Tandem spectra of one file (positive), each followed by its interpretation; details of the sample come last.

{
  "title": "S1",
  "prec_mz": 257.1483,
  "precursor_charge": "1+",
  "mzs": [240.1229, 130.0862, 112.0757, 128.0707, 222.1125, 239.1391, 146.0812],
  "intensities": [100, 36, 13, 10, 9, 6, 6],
  "ion": ["C12H18NO4+ (loss of NH3)", "C6H12NO2+", "C6H10NO+", "C6H10NO2+", "C12H16NO3+ (loss of H2O + NH3)", "C12H19N2O3+ (loss of H2O)", "C6H12NO3+"]
}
Composition C12H21N2O4+; not identified further. Confidence 0.99. Observed at 797 s.

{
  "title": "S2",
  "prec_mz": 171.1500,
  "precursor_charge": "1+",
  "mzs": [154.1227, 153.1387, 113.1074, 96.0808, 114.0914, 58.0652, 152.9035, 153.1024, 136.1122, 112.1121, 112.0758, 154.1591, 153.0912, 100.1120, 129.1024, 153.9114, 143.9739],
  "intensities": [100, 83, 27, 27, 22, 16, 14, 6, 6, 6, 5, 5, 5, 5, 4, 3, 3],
  "ion": ["C9H16NO+ (loss of NH3)", "C9H17N2+ (loss of H2O)", "C6H13N2+ (loss of C3H6O)", "C6H10N+ (loss of C3H9NO)", "C6H12NO+ (loss of C3H7N)", "C3H8N+", "", "", "C9H14N+ (loss of H2O + NH3)", "C7H14N+ (loss of C2H5NO)", "C6H10NO+ (loss of C3H9N)", "", "", "C6H14N+ (loss of C3H5NO)", "C6H13N2O+ (loss of C3H6)", "", ""]
}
Ion C9H19N2O+, likely [M+H]+ of C9H18N2O; structure open. Confidence 0.80. Observed at 1178 s.

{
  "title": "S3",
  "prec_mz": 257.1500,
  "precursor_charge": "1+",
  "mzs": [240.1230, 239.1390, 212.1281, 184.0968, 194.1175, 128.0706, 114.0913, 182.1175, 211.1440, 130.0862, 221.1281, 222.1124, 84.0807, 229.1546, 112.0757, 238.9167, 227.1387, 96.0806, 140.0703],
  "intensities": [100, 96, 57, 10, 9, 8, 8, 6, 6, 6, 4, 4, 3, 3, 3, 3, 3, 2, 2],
  "ion": ["C12H18NO4+ (loss of NH3)", "C12H19N2O3+ (loss of H2O)", "C11H18NO3+ (loss of CH3NO)", "C9H14NO3+ (loss of C3H7NO)", "C11H16NO2+ (loss of CH5NO2)", "C6H10NO2+", "C6H12NO+", "C10H16NO2+ (loss of C2H5NO2)", "C11H19N2O2+ (loss of CH2O2)", "C6H12NO2+", "C12H17N2O2+ (loss of 2 H2O)", "C12H16NO3+ (loss of H2O + NH3)", "", "", "", "", "", "", ""]
}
Ion formula probably C12H21N2O4+. Confidence 0.84. Observed at 1004 s.

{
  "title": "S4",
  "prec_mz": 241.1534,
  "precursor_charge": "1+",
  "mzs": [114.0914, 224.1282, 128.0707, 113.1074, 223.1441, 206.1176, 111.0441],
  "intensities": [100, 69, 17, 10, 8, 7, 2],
  "ion": ["C6H12NO+", "C12H18NO3+ (loss of NH3)", "C6H10NO2+", "C6H13N2+", "C12H19N2O2+ (loss of H2O)", "C12H16NO2+ (loss of H2O + NH3)", ""]
}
Composition C12H21N2O3+; not identified further. Confidence 0.99. Observed at 672 s.

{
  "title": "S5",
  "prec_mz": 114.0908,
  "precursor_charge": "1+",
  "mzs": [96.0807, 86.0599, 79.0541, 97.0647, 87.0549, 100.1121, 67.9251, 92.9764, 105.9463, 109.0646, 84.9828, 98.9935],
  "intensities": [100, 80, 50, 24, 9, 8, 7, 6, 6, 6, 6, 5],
  "ion": ["C6H10N+ (loss of H2O)", "C4H8NO+ (loss of C2H4)", "C6H7+ (loss of H2O + NH3)", "C6H9O+ (loss of NH3)", "", "", "", "", "", "", "", ""]
}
Composition C6H12NO+; not identified further. Confidence 1.00. Observed at 907 s.

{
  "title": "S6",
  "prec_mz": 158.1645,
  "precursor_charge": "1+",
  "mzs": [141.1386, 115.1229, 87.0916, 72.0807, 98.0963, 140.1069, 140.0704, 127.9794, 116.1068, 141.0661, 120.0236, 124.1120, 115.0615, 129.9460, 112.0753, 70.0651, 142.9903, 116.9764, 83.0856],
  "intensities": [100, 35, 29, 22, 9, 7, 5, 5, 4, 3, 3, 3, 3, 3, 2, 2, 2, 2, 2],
  "ion": ["C8H17N2+ (loss of NH3)", "C6H15N2+ (loss of C2H5N)", "C4H11N2+ (loss of C4H9N)", "C4H10N+ (loss of C4H10N2)", "C6H12N+ (loss of C2H8N2)", "", "", "", "", "", "", "", "", "", "", "", "", "", ""]
}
Ion C8H20N3+, likely [M+H]+ of C8H19N3; structure open. Confidence 0.90. Observed at 1123 s.
Possible structures for C8H19N3 [M+H]+ (probability): 1,4,7-Triazacycloundecane, C1CCNCCNCCNC1 9% | N=CCCCNCCCCN (in silico) 5% | not listed 86%

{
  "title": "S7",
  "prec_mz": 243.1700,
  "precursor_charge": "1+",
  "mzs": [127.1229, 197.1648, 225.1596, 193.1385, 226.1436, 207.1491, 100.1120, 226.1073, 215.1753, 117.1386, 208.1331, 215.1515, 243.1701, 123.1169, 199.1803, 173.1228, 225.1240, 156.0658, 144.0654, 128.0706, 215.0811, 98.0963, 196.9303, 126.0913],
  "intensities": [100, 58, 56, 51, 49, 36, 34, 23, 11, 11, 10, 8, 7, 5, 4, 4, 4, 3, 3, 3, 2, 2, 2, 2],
  "ion": ["C7H15N2+", "C11H21N2O+ (loss of CH2O2)", "C12H21N2O2+ (loss of H2O)", "", "C12H20NO3+ (loss of NH3)", "C12H19N2O+ (loss of 2 H2O)", "C6H14N+", "", "C11H23N2O2+ (loss of CO)", "C6H17N2+", "C12H18NO2+ (loss of H2O + NH3)", "", "C12H23N2O3+ precursor", "C9H15+", "C11H23N2O+ (loss of CO2)", "", "", "", "", "", "", "", "", ""]
}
Ion C12H23N2O3+, likely [M+H]+ of C12H22N2O3; structure open. Confidence 0.84. Observed at 924 s.

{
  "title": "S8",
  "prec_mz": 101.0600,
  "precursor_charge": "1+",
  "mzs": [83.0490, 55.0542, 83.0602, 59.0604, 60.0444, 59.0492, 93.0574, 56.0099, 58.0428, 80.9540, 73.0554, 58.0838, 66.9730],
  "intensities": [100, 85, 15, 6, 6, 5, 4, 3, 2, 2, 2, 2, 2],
  "ion": ["C5H7O+ (loss of H2O)", "C4H7+ (loss of CH2O2)", "", "", "", "C3H7O+ (loss of C2H2O)", "", "", "", "", "", "", ""]
}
Ion C5H9O2+, likely [M+H]+ of C5H8O2; structure open. Confidence 0.98. Observed at 813 s.
Possible structures for C5H8O2 [M+H]+ (probability): Gamma-Valerolactone, CC1CCC(=O)O1 14% | 4-ethyloxetan-2-one, CCC1CC(=O)O1 4% | 5-valerolactone, O=C1CCCCO1 4% | pent-2-enoic acid, CCC=CC(=O)O 4% | not listed 74%

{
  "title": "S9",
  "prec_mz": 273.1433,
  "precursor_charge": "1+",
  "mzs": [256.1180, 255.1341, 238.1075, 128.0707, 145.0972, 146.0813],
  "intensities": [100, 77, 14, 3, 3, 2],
  "ion": ["C12H18NO5+ (loss of NH3)", "C12H19N2O4+ (loss of H2O)", "C12H16NO4+ (loss of H2O + NH3)", "", "", ""]
}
Ion C12H21N2O5+, likely [M+H]+ of C12H20N2O5; structure open. Confidence 0.86. Observed at 688 s.

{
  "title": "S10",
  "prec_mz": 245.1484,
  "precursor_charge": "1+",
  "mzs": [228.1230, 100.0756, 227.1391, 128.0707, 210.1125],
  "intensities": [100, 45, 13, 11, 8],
  "ion": ["C11H18NO4+ (loss of NH3)", "C5H10NO+", "C11H19N2O3+ (loss of H2O)", "C6H10NO2+", "C11H16NO3+ (loss of H2O + NH3)"]
}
Composition C11H21N2O4+; not identified further. Confidence 0.92. Observed at 754 s.

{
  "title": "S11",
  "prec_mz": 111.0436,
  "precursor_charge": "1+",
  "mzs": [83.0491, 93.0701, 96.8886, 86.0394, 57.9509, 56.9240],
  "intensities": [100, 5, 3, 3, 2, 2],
  "ion": ["C5H7O+ (loss of CO)", "", "", "", "", ""]
}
Ion C6H7O2+, likely [M+H]+ of C6H6O2; structure open. Confidence 0.95. Observed at 848 s.
Possible structures for C6H6O2 [M+H]+ (probability): 5-Methylfurfural, Cc1ccc(C=O)o1 25% | not listed 75%

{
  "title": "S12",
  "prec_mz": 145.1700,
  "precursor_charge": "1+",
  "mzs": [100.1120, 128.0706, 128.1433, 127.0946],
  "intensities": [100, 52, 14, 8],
  "ion": ["C6H14N+ (loss of C2H7N)", "", "C8H18N+ (loss of NH3)", ""]
}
Ion C8H21N2+, likely [M+H]+ of C8H20N2; structure open. Confidence 0.93. Observed at 1122 s.

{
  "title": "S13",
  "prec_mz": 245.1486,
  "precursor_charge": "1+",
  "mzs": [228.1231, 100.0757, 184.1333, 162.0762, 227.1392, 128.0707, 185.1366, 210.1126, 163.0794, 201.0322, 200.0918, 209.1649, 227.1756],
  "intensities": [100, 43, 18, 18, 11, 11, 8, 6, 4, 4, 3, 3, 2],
  "ion": ["C11H18NO4+ (loss of NH3)", "C5H10NO+", "C10H18NO2+ (loss of CH3NO2)", "C6H12NO4+ (loss of C5H9N)", "C11H19N2O3+ (loss of H2O)", "C6H10NO2+", "", "C11H16NO3+ (loss of H2O + NH3)", "", "", "", "", ""]
}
Composition C11H21N2O4+; not identified further. Confidence 0.92. Observed at 723 s.

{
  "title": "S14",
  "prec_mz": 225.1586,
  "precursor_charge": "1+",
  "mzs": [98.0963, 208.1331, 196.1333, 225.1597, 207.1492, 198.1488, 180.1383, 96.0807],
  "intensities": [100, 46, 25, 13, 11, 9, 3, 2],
  "ion": ["C6H12N+", "C12H18NO2+ (loss of NH3)", "C11H18NO2+ (loss of CH3N)", "C12H21N2O2+ precursor", "C12H19N2O+ (loss of H2O)", "C11H20NO2+ (loss of HCN)", "", ""]
}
Composition C12H21N2O2+; not identified further. Confidence 1.00. Observed at 641 s.

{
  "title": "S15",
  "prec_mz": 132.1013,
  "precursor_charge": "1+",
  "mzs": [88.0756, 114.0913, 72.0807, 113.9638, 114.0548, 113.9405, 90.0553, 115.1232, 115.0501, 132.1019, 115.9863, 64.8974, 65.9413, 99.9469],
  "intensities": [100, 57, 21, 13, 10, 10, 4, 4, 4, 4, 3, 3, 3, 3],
  "ion": ["C4H10NO+ (loss of C2H4O)", "C6H12NO+ (loss of H2O)", "C4H10N+ (loss of C2H4O2)", "", "", "", "C3H8NO2+ (loss of C3H6)", "", "", "C6H14NO2+ precursor", "", "", "", ""]
}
Ion C6H14NO2+, likely [M+H]+ of C6H13NO2; structure open. Confidence 0.94. Observed at 1128 s.

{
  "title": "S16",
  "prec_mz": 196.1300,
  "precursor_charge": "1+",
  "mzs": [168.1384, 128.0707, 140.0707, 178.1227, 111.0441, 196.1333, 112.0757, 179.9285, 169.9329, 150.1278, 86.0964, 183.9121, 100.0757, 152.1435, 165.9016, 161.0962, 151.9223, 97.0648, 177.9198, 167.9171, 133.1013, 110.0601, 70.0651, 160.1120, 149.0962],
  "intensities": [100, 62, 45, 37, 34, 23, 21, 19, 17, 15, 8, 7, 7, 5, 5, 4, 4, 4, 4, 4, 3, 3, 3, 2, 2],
  "ion": ["C10H18NO+ (loss of CO)", "C6H10NO2+ (loss of C5H8)", "C7H10NO2+ (loss of C4H8)", "C11H16NO+ (loss of H2O)", "C6H7O2+ (loss of C5H11N)", "C11H18NO2+ precursor", "C6H10NO+ (loss of C5H8O)", "", "", "C10H16N+ (loss of CH2O2)", "C5H12N+", "", "C5H10NO+ (loss of C6H8O)", "C10H18N+ (loss of CO2)", "", "C11H13O+ (loss of H2O + NH3)", "", "C6H9O+ (loss of C5H9NO)", "", "", "", "", "", "", ""]
}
Composition C11H18NO2+; not identified further. Confidence 0.92. Observed at 738 s.

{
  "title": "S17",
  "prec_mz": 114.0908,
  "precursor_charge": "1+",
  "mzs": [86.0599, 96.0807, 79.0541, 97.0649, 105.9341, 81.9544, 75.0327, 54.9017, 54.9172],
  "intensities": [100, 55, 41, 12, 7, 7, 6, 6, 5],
  "ion": ["C4H8NO+ (loss of C2H4)", "C6H10N+ (loss of H2O)", "C6H7+ (loss of H2O + NH3)", "C6H9O+ (loss of NH3)", "", "", "", "", ""]
}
Composition C6H12NO+; not identified further. Confidence 1.00. Observed at 872 s.

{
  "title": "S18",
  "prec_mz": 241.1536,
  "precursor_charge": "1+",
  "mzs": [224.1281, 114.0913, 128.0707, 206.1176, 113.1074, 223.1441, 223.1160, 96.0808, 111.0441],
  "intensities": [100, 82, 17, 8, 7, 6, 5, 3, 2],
  "ion": ["C12H18NO3+ (loss of NH3)", "C6H12NO+", "C6H10NO2+", "C12H16NO2+ (loss of H2O + NH3)", "C6H13N2+", "C12H19N2O2+ (loss of H2O)", "", "", ""]
}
Composition C12H21N2O3+; not identified further. Confidence 0.99. Observed at 706 s.

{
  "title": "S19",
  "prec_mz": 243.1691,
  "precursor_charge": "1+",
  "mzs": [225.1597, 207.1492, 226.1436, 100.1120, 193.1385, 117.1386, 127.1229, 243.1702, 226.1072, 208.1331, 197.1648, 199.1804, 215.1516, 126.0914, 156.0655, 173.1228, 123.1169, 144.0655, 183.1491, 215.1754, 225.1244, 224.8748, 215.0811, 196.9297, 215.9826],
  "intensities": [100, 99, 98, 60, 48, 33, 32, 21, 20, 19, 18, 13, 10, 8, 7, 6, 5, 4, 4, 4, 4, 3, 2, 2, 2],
  "ion": ["C12H21N2O2+ (loss of H2O)", "C12H19N2O+ (loss of 2 H2O)", "C12H20NO3+ (loss of NH3)", "C6H14N+", "", "C6H17N2+", "C7H15N2+", "C12H23N2O3+ precursor", "", "C12H18NO2+ (loss of H2O + NH3)", "C11H21N2O+ (loss of CH2O2)", "C11H23N2O+ (loss of CO2)", "", "C7H12NO+", "C7H10NO3+ (loss of C5H13N)", "", "C9H15+", "C6H10NO3+ (loss of C6H13N)", "", "", "", "", "", "", ""]
}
Ion C12H23N2O3+, likely [M+H]+ of C12H22N2O3; structure open. Confidence 0.80. Observed at 960 s.
Possible structures for C12H22N2O3 [M+H]+ (probability): NCCCCCCNC(=O)CC=CCC(=O)O (in silico) 14% | not listed 86%

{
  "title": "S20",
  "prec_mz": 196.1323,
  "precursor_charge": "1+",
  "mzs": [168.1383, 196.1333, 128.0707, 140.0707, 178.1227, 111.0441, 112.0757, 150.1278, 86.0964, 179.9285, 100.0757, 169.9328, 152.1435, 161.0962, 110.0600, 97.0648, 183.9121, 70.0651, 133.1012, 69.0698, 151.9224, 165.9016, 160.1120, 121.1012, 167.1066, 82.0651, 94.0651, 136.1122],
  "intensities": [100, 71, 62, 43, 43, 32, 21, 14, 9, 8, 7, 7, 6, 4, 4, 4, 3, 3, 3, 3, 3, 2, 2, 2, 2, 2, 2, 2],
  "ion": ["C10H18NO+ (loss of CO)", "C11H18NO2+ precursor", "C6H10NO2+ (loss of C5H8)", "C7H10NO2+ (loss of C4H8)", "C11H16NO+ (loss of H2O)", "C6H7O2+ (loss of C5H11N)", "C6H10NO+ (loss of C5H8O)", "C10H16N+ (loss of CH2O2)", "C5H12N+", "", "C5H10NO+ (loss of C6H8O)", "", "C10H18N+ (loss of CO2)", "C11H13O+ (loss of H2O + NH3)", "C6H8NO+ (loss of C5H10O)", "", "", "", "", "", "", "", "", "", "", "", "", ""]
}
Composition C11H18NO2+; not identified further. Confidence 1.00. Observed at 770 s.

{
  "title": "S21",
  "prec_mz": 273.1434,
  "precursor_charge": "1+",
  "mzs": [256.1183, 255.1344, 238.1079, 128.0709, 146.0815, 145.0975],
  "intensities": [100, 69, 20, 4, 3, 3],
  "ion": ["C12H18NO5+ (loss of NH3)", "C12H19N2O4+ (loss of H2O)", "C12H16NO4+ (loss of H2O + NH3)", "C6H10NO2+", "", ""]
}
Ion C12H21N2O5+, likely [M+H]+ of C12H20N2O5; structure open. Confidence 0.86. Observed at 651 s.

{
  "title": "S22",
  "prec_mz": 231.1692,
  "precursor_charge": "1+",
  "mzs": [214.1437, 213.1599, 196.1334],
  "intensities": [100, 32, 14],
  "ion": ["C11H20NO3+ (loss of NH3)", "C11H21N2O2+ (loss of H2O)", "C11H18NO2+ (loss of H2O + NH3)"]
}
Ion C11H23N2O3+, likely [M+H]+ of C11H22N2O3; structure open. Confidence 0.90. Observed at 943 s.

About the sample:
Source given for the study: environmental samples
Mass spectrometer: LTQ Orbitrap Velos Pro
This injection: setting: Laurel stream; microcosm type: abiotic; time: day 0; material: stream water; health: hydraulic fracturing impacted; treatment: DBNPA biocide
Study: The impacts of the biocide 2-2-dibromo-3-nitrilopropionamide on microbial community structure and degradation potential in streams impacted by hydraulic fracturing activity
